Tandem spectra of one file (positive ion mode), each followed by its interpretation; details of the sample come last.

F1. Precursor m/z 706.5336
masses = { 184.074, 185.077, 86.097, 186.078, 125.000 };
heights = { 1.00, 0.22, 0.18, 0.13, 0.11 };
[M+H]+ of PC 30:0, C38H76NO8P; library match, given at the level the spectrum supports. Class: phosphatidylcholine. It comes off at 739 s.
Peak assignments: 86.097 C5H12N+; 125.000 C2H6O4P+; 184.074 C5H15NO4P+

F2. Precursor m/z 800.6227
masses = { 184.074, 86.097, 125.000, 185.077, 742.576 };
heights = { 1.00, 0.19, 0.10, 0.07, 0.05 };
C45H87NO8P+; most likely C45H86NO8P as [M+H]+. No structure assigned. Likely class: Glycerophospholipids. (p = 0.98). It comes off at 767 s.
Peak assignments: 86.097 C5H12N+; 125.000 C2H6O4P+; 184.074 C5H15NO4P+; 742.576 C42H81NO7P+ loss of C3H6O

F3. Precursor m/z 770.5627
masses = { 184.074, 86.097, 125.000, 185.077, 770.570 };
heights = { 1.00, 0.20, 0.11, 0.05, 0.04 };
C43H81NO8P+; most likely C43H80NO8P as [M+H]+. No structure assigned. Likely class: Glycerophospholipids. (p = 0.98). It comes off at 748 s.
Peak assignments: 86.097 C5H12N+; 125.000 C2H6O4P+; 184.074 C5H15NO4P+; 770.570 precursor

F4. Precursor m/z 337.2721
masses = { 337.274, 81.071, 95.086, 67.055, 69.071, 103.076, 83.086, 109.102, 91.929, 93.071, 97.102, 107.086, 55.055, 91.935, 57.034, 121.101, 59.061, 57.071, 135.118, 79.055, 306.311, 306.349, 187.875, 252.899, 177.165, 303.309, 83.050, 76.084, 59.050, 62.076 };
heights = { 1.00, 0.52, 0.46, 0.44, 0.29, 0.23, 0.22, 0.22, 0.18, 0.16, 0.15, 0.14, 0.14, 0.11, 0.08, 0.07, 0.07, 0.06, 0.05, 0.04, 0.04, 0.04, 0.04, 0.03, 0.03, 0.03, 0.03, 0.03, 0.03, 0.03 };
Composition C21H37O3+; not identified further. Possibly formed in the source. (p = 0.92). It comes off at 788 s.
Peak assignments: 55.055 C4H7+; 57.034 C3H5O+; 57.071 C4H9+; 59.050 C3H7O+; 67.055 C5H7+; 69.071 C5H9+; 79.055 C6H7+; 81.071 C6H9+; 83.050 C5H7O+; 83.086 C6H11+; 93.071 C7H9+; 95.086 C7H11+; 97.102 C7H13+; 103.076 C5H11O2+; 107.086 C8H11+; 109.102 C8H13+; 121.101 C9H13+; 135.118 C10H15+; 177.165 C13H21+; 337.274 precursor

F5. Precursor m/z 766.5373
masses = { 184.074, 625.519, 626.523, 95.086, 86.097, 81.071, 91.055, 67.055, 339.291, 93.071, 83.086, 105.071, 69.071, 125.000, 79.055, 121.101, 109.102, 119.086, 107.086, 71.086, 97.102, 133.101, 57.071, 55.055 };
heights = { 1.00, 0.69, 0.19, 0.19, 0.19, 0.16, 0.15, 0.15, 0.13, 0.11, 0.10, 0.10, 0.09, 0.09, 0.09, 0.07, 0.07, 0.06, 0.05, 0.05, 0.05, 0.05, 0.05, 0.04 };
Composition C41H78NNaO8P+; not identified further. Likely class: Glycerophospholipids. This ion alone may not settle the call. (p = 0.97). It comes off at 750 s.
Peak assignments: 55.055 C4H7+; 57.071 C4H9+; 67.055 C5H7+; 69.071 C5H9+; 71.086 C5H11+; 79.055 C6H7+; 81.071 C6H9+; 83.086 C6H11+; 86.097 C5H12N+; 91.055 C7H7+; 93.071 C7H9+; 95.086 C7H11+; 97.102 C7H13+; 105.071 C8H9+; 107.086 C8H11+; 109.102 C8H13+; 119.086 C9H11+; 121.101 C9H13+; 133.101 C10H13+

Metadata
Species: Homo sapiens
Acquired on: Q-Exactive
Preparation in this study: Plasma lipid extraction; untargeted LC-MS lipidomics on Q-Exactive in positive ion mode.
Material: plasma
Method: positive mode LC-MS, Q-Exactive
Clinical group: early-stage lung cancer
Dataset: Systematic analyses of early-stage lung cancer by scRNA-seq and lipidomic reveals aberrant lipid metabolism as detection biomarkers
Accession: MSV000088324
